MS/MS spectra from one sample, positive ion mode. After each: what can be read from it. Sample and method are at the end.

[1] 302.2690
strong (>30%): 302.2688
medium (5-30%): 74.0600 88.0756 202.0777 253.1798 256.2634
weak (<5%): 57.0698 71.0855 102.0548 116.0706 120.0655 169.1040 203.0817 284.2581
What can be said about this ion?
Likely formula C17H35NO3 ([M+H]+, ion C17H36NO3+). Likely class: Carboxylic acids and derivatives. RT = 8.9 min.
Peak formulas, by exact mass: 302.2688 C17H36NO3+ precursor; 284.2581 C17H34NO2+; 256.2634 C16H34NO+; 120.0655 C4H10NO3+; 116.0706 C5H10NO2+; 102.0548 C4H8NO2+; 88.0756 C4H10NO+; 74.0600 C3H8NO+; 71.0855 C5H11+; 57.0698 C4H9+

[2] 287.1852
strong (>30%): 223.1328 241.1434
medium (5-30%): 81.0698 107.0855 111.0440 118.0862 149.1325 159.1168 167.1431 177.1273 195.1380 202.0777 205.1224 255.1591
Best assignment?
Likely formula C15H26O5 ([M+H]+, ion C15H27O5+). RT = 9.0 min.
Peak formulas, by exact mass: 255.1591 C14H23O4+; 241.1434 C13H21O4+; 223.1328 C13H19O3+; 205.1224 C13H17O2+; 195.1380 C12H19O2+; 177.1273 C12H17O+; 167.1431 C11H19O+; 159.1168 C12H15+; 149.1325 C11H17+; 111.0440 C6H7O2+; 107.0855 C8H11+; 81.0698 C6H9+

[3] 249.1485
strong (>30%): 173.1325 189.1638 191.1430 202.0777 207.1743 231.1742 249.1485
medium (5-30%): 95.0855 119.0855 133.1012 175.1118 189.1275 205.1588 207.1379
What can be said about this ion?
Likely formula C15H20O3 ([M+H]+, ion C15H21O3+). RT = 8.9 min.
Peak formulas, by exact mass: 249.1485 C15H21O3+ precursor; 207.1379 C13H19O2+; 205.1588 C14H21O+; 191.1430 C13H19O+; 189.1275 C13H17O+; 175.1118 C12H15O+; 173.1325 C13H17+; 133.1012 C10H13+; 119.0855 C9H11+; 95.0855 C7H11+

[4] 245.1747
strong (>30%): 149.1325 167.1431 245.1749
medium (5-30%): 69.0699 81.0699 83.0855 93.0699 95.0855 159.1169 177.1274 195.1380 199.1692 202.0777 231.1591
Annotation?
Level 3: related to the [M+H]+ ion of Dodecanedioic acid, O=C(O)CCCCCCCCCCC(=O)O, with +CH2 (+14.0157 Da). Ion C13H25O4+, neutral C13H24O4. Reads as one more CH2 (methylated form or homolog). The formula is firmer than the structure. RT = 8.9 min.
Peak formulas, by exact mass: 245.1749 C13H25O4+ precursor; 231.1591 C12H23O4+; 199.1692 C12H23O2+; 195.1380 C12H19O2+; 177.1274 C12H17O+; 167.1431 C11H19O+; 159.1169 C12H15+; 149.1325 C11H17+; 95.0855 C7H11+; 93.0699 C7H9+; 83.0855 C6H11+; 81.0699 C6H9+; 69.0699 C5H9+

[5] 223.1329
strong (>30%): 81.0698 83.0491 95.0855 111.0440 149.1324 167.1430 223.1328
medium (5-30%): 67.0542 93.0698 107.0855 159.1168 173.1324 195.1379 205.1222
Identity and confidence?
Ion formula C13H19O3+; adduct and structure open. May be an in-source fragment. May be an in-source fragment of scan 2. RT = 9.0 min.
Peak formulas, by exact mass: 223.1328 C13H19O3+ precursor; 205.1222 C13H17O2+; 195.1379 C12H19O2+; 167.1430 C11H19O+; 159.1168 C12H15+; 149.1324 C11H17+; 111.0440 C6H7O2+; 107.0855 C8H11+; 95.0855 C7H11+; 93.0698 C7H9+; 83.0491 C5H7O+; 81.0698 C6H9+; 67.0542 C5H7+

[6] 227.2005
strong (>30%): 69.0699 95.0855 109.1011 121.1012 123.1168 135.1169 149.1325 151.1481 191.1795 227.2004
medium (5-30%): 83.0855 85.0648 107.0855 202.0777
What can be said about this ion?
Likely formula C14H26O2 ([M+H]+, ion C14H27O2+). RT = 9.0 min.
Peak formulas, by exact mass: 227.2004 C14H27O2+ precursor; 191.1795 C14H23+; 151.1481 C11H19+; 149.1325 C11H17+; 123.1168 C9H15+; 121.1012 C9H13+; 109.1011 C8H13+; 107.0855 C8H11+; 95.0855 C7H11+; 85.0648 C5H9O+; 83.0855 C6H11+; 69.0699 C5H9+

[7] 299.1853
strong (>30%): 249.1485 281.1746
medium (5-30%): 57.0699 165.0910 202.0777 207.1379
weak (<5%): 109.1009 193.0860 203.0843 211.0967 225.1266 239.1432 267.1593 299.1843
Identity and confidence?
Likely formula C16H26O5 ([M+H]+, ion C16H27O5+). RT = 8.9 min.
Peak formulas, by exact mass: 299.1843 C16H27O5+ precursor; 281.1746 C16H25O4+; 249.1485 C15H21O3+; 207.1379 C13H19O2+; 165.0910 C10H13O2+; 57.0699 C4H9+

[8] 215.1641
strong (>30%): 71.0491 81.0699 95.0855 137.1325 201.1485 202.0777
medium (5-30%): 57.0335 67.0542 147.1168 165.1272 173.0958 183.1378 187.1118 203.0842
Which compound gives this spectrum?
Likely formula C12H22O3 ([M+H]+, ion C12H23O3+). RT = 8.9 min.
Peak formulas, by exact mass: 201.1485 C11H21O3+; 183.1378 C11H19O2+; 165.1272 C11H17O+; 147.1168 C11H15+; 137.1325 C10H17+; 95.0855 C7H11+; 81.0699 C6H9+; 71.0491 C4H7O+; 67.0542 C5H7+; 57.0335 C3H5O+

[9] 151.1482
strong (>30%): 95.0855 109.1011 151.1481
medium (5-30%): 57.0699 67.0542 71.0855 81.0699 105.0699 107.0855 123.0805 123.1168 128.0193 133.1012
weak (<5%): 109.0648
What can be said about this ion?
Ion formula C11H19+; adduct and structure open. RT = 9.1 min.
Peak formulas, by exact mass: 151.1481 C11H19+ precursor; 123.1168 C9H15+; 109.1011 C8H13+; 107.0855 C8H11+; 95.0855 C7H11+; 81.0699 C6H9+; 71.0855 C5H11+; 67.0542 C5H7+; 57.0699 C4H9+

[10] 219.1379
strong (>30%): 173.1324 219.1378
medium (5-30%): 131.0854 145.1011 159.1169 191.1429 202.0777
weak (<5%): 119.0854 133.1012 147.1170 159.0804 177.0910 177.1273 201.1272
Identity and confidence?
Ion formula C14H19O2+; adduct and structure open. RT = 8.9 min.
Peak formulas, by exact mass: 219.1378 C14H19O2+ precursor; 201.1272 C14H17O+; 191.1429 C13H19O+; 177.1273 C12H17O+; 177.0910 C11H13O2+; 173.1324 C13H17+; 159.1169 C12H15+; 159.0804 C11H11O+; 147.1170 C11H15+; 145.1011 C11H13+; 133.1012 C10H13+; 131.0854 C10H11+; 119.0854 C9H11+

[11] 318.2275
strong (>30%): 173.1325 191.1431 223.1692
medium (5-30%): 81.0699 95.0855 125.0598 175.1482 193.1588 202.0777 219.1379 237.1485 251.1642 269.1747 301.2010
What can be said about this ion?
Ion formula C16H32NO5+; adduct and structure open. RT = 9.0 min.
Peak formulas, by exact mass: 301.2010 C16H29O5+; 269.1747 C15H25O4+; 251.1642 C15H23O3+; 237.1485 C14H21O3+; 223.1692 C14H23O2+; 219.1379 C14H19O2+; 193.1588 C13H21O+; 191.1431 C13H19O+; 175.1482 C13H19+; 173.1325 C13H17+; 125.0598 C7H9O2+; 95.0855 C7H11+; 81.0699 C6H9+

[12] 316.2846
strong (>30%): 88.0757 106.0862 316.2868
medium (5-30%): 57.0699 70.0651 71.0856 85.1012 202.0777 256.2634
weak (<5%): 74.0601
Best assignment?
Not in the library, but it fragments like Thr-C14:0 (CCCCCCCCCCCCCC(=O)NC(C(=O)O)C(C)O) offset by -13.9793 = +H2 -O. Formula C18H37NO3, [M+H]+. The link is tentative. RT = 9.0 min.
Peak formulas, by exact mass: 316.2868 C18H38NO3+ precursor; 106.0862 C4H12NO2+; 88.0757 C4H10NO+; 85.1012 C6H13+; 74.0601 C3H8NO+; 71.0856 C5H11+; 70.0651 C4H8N+; 57.0699 C4H9+

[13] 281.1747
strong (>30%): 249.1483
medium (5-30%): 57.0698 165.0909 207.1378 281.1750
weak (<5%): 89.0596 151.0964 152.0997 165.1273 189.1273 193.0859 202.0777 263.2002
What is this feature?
Ion formula C16H25O4+; adduct and structure open. RT = 8.9 min.
Peak formulas, by exact mass: 281.1750 C16H25O4+ precursor; 249.1483 C15H21O3+; 207.1378 C13H19O2+; 165.0909 C10H13O2+; 57.0698 C4H9+

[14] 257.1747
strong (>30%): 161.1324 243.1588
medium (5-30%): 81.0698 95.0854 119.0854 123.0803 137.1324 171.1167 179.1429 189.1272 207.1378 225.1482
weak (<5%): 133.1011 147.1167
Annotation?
Ion formula C14H25O4+; adduct and structure open. RT = 8.9 min.
Peak formulas, by exact mass: 243.1588 C13H23O4+; 225.1482 C13H21O3+; 207.1378 C13H19O2+; 189.1272 C13H17O+; 179.1429 C12H19O+; 171.1167 C13H15+; 161.1324 C12H17+; 147.1167 C11H15+; 137.1324 C10H17+; 133.1011 C10H13+; 119.0854 C9H11+; 95.0854 C7H11+; 81.0698 C6H9+

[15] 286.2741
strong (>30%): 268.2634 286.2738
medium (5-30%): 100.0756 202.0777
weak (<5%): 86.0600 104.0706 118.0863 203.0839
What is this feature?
Likely formula C17H35NO2 ([M+H]+, ion C17H36NO2+). RT = 8.9 min.
Peak formulas, by exact mass: 286.2738 C17H36NO2+ precursor; 268.2634 C17H34NO+; 100.0756 C5H10NO+

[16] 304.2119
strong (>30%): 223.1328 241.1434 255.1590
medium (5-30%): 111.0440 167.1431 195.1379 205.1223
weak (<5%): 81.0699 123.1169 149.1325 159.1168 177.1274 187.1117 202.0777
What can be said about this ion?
Ion formula C15H30NO5+; adduct and structure open. RT = 9.0 min.
Peak formulas, by exact mass: 255.1590 C14H23O4+; 241.1434 C13H21O4+; 223.1328 C13H19O3+; 205.1223 C13H17O2+; 195.1379 C12H19O2+; 177.1274 C12H17O+; 167.1431 C11H19O+; 111.0440 C6H7O2+

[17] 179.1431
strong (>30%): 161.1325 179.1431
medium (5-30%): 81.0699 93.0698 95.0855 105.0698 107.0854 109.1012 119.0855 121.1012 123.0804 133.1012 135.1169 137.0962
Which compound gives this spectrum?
Ion formula C12H19O+; adduct and structure open. RT = 8.9 min.
Peak formulas, by exact mass: 179.1431 C12H19O+ precursor; 161.1325 C12H17+; 137.0962 C9H13O+; 135.1169 C10H15+; 133.1012 C10H13+; 121.1012 C9H13+; 119.0855 C9H11+; 109.1012 C8H13+; 107.0854 C8H11+; 105.0698 C8H9+; 95.0855 C7H11+; 93.0698 C7H9+; 81.0699 C6H9+

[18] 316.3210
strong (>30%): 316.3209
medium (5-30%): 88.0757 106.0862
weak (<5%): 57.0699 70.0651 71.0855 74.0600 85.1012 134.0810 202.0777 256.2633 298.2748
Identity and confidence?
Ion formula C19H42NO2+; adduct and structure open. RT = 9.0 min.
Peak formulas, by exact mass: 316.3209 C19H42NO2+ precursor; 256.2633 C16H34NO+; 85.1012 C6H13+; 71.0855 C5H11+; 57.0699 C4H9+

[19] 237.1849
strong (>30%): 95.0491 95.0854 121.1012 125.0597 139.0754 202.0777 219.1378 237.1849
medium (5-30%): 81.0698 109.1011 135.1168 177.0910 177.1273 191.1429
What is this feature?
Likely formula C15H24O2 ([M+H]+, ion C15H25O2+). RT = 9.0 min.
Peak formulas, by exact mass: 237.1849 C15H25O2+ precursor; 191.1429 C13H19O+; 177.1273 C12H17O+; 139.0754 C8H11O2+; 135.1168 C10H15+; 125.0597 C7H9O2+; 121.1012 C9H13+; 109.1011 C8H13+; 95.0854 C7H11+; 95.0491 C6H7O+; 81.0698 C6H9+

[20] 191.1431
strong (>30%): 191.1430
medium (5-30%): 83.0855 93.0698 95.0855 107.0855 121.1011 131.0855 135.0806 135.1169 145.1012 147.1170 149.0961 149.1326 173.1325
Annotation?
Ion formula C13H19O+; adduct and structure open. Co-elutes with scan 19, which gives this ion as a fragment: possibly formed in the source. RT = 9.0 min.
Peak formulas, by exact mass: 191.1430 C13H19O+ precursor; 173.1325 C13H17+; 149.1326 C11H17+; 149.0961 C10H13O+; 147.1170 C11H15+; 145.1012 C11H13+; 135.1169 C10H15+; 135.0806 C9H11O+; 131.0855 C10H11+; 121.1011 C9H13+; 107.0855 C8H11+; 95.0855 C7H11+; 93.0698 C7H9+; 83.0855 C6H11+

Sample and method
Listed for the study as a whole: Synechococcus, environmental samples
Acquired on: Orbitrap Exploris 480
Preparation in this study: Seawater DOM extracted by PPL SPE, mixed with Synechococcus methanol extract, redissolved in 50% methanol. Hypersil Gold C18 column, water/acetonitrile with 0.1% formic acid gradient, Orbitrap Exploris 480, HESI positive mode, MS2 DDA.
Material: DOM extract with low algal extract (5 ug)
Method: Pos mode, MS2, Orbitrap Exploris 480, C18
Dataset: DOM Interlab Ring Trial LCMS - Lab 26
